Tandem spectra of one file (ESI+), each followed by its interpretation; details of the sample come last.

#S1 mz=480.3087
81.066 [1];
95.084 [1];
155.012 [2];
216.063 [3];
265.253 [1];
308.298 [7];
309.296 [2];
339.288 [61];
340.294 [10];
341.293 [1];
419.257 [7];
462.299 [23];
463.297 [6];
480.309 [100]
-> Fragments are those of a lysophosphatidylethanolamine. Mass fits LPE 18:1, C23H46NO7P, as [M+H]+. It comes off at 4.5 min.

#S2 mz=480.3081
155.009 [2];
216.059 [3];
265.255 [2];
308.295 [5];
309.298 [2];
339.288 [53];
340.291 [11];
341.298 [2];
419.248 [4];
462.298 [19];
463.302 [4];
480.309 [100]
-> Fragments are those of a lysophosphatidylethanolamine. Mass fits LPE 18:1, C23H46NO7P, as [M+H]+. It comes off at 4.5 min.

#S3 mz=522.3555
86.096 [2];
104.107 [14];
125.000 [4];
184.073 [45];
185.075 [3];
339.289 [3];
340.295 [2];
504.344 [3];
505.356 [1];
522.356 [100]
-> Fragment formulas: 504.344 C26H51NO6P+, 184.073 C5H15NO4P+, 125.000 C2H6O4P+, 104.107 C5H14NO+. [M+H]+ of LPC 18:1, C26H52NO7P (rule-based lipid annotation). It comes off at 4.6 min.

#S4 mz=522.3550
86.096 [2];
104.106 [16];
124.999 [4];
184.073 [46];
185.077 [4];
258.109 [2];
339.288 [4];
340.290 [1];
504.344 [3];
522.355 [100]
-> Fragments: 184.073 C5H15NO4P+, 104.106 C5H14NO+. lysophosphatidylcholine; LPC 18:1; C26H52NO7P; [M+H]+. It comes off at 4.6 min.

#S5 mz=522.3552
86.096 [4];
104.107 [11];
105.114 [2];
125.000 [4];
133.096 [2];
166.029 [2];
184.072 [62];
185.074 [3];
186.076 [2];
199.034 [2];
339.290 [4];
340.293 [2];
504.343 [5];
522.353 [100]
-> Assigned ions: 504.343 C26H51NO6P+, 184.072 C5H15NO4P+, 104.107 C5H14NO+, 86.096 C5H12N+. Level 3: LPC 18:1 | C26H52NO7P | [M+H]+. It comes off at 4.7 min.

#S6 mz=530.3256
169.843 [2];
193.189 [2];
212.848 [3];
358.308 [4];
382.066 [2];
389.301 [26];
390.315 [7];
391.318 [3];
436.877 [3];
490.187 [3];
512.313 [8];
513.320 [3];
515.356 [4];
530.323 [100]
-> Peaks explained: 512.313 C27H47NO6P+, 389.301 C25H41O3+, 358.308 C24H40NO+. Lipid: LPE 22:4 (C27H48NO7P, [M+H]+). It comes off at 4.7 min.

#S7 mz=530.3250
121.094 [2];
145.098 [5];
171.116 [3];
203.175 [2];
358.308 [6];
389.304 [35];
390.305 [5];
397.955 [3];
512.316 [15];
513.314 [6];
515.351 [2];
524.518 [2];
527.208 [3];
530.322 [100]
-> Level 3: LPE 22:4 | C27H48NO7P | [M+H]+. It comes off at 4.7 min.

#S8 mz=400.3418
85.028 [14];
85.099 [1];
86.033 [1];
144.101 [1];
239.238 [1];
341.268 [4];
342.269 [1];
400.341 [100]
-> CAR 16:0, C23H45NO4, [M+H]+; acylcarnitine by its class-specific fragments. It comes off at 4.8 min.

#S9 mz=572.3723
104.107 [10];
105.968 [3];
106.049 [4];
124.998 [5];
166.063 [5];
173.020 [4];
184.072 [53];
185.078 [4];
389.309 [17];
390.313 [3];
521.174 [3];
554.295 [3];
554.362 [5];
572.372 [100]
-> Main product ions: 184.072 C5H15NO4P+, 173.020 C3H10O6P+, 106.049 C3H8NO3+, 104.107 C5H14NO+. Fragments are those of a lysophosphatidylcholine. Mass fits LPC 22:4, C30H54NO7P, as [M+H]+. It comes off at 4.8 min.

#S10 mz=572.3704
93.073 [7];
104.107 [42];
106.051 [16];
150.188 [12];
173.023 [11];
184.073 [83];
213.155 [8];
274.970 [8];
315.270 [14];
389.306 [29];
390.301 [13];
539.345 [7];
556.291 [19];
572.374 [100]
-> LPC 22:4, C30H54NO7P, [M+H]+; lysophosphatidylcholine by its class-specific fragments. It comes off at 4.8 min.

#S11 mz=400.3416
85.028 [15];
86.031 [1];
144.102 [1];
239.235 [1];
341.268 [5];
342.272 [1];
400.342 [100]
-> Assigned ions: 341.268 C20H37O4+, 239.235 C16H31O+, 144.102 C7H14NO2+, 85.028 C4H5O2+. Lipid: CAR 16:0 (C23H45NO4, [M+H]+). It comes off at 4.8 min.

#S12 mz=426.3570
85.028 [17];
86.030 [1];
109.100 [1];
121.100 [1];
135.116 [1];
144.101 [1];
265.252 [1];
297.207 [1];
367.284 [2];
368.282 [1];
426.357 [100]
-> Fragments: 367.284 C22H39O4+, 85.028 C4H5O2+. Composition C25H48NO4+; not identified further. It comes off at 5.0 min.

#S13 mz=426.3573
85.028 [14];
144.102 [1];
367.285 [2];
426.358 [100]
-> Composition C25H48NO4+; not identified further. It comes off at 5.0 min.

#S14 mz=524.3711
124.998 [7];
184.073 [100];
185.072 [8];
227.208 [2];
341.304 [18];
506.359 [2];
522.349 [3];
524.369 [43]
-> Composition C26H55NO7P+; not identified further. Likely class: Glycerophospholipids. It comes off at 5.1 min.

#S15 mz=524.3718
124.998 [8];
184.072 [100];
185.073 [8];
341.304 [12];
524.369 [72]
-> Composition C26H55NO7P+; not identified further. It comes off at 5.1 min.

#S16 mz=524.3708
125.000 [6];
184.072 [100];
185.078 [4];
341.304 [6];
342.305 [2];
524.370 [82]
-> Composition C26H55NO7P+; not identified further. It comes off at 5.1 min.

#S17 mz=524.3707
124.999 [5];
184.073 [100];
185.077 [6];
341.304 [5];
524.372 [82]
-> Assigned ions: 341.304 C21H41O3+, 184.073 C5H15NO4P+. Composition C26H55NO7P+; not identified further. It comes off at 5.1 min.

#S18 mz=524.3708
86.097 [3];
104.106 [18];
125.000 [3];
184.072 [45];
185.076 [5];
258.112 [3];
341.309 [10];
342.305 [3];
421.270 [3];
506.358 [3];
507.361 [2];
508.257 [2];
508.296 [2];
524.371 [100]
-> Lipid: LPC 18:0 (C26H54NO7P, [M+H]+). It comes off at 5.3 min.

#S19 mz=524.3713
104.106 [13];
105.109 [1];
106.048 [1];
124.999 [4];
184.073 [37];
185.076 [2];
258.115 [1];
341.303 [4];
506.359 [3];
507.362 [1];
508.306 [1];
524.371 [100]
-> Fragment formulas: 184.073 C5H15NO4P+, 104.106 C5H14NO+. lysophosphatidylcholine; LPC 18:0; C26H54NO7P; [M+H]+. It comes off at 5.3 min.

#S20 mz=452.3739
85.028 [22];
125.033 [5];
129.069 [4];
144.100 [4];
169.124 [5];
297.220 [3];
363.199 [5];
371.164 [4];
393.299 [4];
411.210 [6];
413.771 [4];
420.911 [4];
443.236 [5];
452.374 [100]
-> Lipid: CAR 20:2 (C27H49NO4, [M+H]+). It comes off at 5.4 min.

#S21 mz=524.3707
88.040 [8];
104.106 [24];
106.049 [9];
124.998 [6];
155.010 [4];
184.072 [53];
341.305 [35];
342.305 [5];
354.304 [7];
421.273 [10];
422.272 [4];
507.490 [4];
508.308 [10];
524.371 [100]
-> Lipid: LPC 18:0 (C26H54NO7P, [M+H]+). It comes off at 5.4 min.

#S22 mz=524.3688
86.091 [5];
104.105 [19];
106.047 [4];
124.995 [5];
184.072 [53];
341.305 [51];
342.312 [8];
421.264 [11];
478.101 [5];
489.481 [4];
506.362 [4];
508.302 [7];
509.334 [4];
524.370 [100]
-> Peaks explained: 342.312 C24H40N+, 341.305 C21H41O3+, 184.072 C5H15NO4P+. Fragments are those of a lysophosphatidylcholine. Mass fits LPC 18:0, C26H54NO7P, as [M+H]+. It comes off at 5.4 min.

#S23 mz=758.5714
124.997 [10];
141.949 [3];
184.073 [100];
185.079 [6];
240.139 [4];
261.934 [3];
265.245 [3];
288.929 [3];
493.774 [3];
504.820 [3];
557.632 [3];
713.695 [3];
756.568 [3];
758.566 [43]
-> PC 34:2, C42H80NO8P, [M+H]+; phosphatidylcholine by its class-specific fragments. It comes off at 5.7 min.

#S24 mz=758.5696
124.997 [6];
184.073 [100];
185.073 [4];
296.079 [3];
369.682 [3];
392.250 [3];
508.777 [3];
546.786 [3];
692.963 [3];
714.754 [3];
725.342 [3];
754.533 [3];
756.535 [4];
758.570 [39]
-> [M+H]+ of PC 34:2, C42H80NO8P (rule-based lipid annotation). It comes off at 5.7 min.

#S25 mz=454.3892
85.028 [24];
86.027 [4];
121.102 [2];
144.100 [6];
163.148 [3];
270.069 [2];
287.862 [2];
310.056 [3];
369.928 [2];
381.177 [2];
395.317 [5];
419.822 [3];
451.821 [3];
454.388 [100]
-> acylcarnitine; CAR 20:1; C27H51NO4; [M+H]+. Double-bond position and branching are not determined. It comes off at 6.1 min.

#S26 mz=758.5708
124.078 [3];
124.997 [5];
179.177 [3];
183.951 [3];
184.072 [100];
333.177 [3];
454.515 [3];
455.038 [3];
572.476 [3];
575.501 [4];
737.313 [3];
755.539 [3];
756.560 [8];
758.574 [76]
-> phosphatidylcholine; PC 34:2; C42H80NO8P; [M+H]+. It comes off at 6.3 min.

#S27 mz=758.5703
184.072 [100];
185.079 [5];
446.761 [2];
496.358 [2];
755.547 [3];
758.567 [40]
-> PC 34:2, C42H80NO8P, [M+H]+; phosphatidylcholine by its class-specific fragments. It comes off at 6.3 min.

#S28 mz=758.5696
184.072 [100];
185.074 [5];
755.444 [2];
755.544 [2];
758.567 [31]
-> PC 34:2, C42H80NO8P, [M+H]+; phosphatidylcholine by its class-specific fragments. Only the total of carbons and double bonds is known. It comes off at 6.3 min.

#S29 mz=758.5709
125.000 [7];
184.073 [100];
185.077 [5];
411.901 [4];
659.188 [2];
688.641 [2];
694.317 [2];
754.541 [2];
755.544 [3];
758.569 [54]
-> Lipid: PC 34:2 (C42H80NO8P, [M+H]+). Sum composition; the individual chains are not resolved. It comes off at 6.4 min.

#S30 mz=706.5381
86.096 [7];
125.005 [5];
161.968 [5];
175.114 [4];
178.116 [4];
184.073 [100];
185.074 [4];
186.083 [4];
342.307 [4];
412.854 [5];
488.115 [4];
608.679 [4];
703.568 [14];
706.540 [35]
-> phosphatidylcholine; PC 30:0; C38H76NO8P; [M+H]+. It comes off at 6.6 min.

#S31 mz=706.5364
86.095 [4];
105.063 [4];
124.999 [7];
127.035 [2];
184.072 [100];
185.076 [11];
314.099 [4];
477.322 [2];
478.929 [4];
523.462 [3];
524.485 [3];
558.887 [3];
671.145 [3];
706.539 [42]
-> Fragments: 184.072 C5H15NO4P+, 124.999 C2H6O4P+. Lipid: PC 30:0 (C38H76NO8P, [M+H]+). It comes off at 6.9 min.

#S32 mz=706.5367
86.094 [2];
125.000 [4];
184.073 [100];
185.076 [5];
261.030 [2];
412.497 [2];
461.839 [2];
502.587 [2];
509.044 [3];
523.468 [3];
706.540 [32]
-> Level 3: PC 30:0 | C38H76NO8P | [M+H]+. It comes off at 7.1 min.

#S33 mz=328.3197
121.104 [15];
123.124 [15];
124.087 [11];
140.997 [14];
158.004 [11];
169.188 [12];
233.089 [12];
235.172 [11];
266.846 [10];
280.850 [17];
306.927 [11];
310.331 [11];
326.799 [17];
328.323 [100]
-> Unassigned. It comes off at 7.2 min.

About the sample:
Source: Mus musculus
Instrument: Bruker impact HD (Q-TOF)
Time: embryonic day 15.5
Data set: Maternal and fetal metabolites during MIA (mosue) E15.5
Tags: pregnancy, microbiome, fetomaternal, E15.5
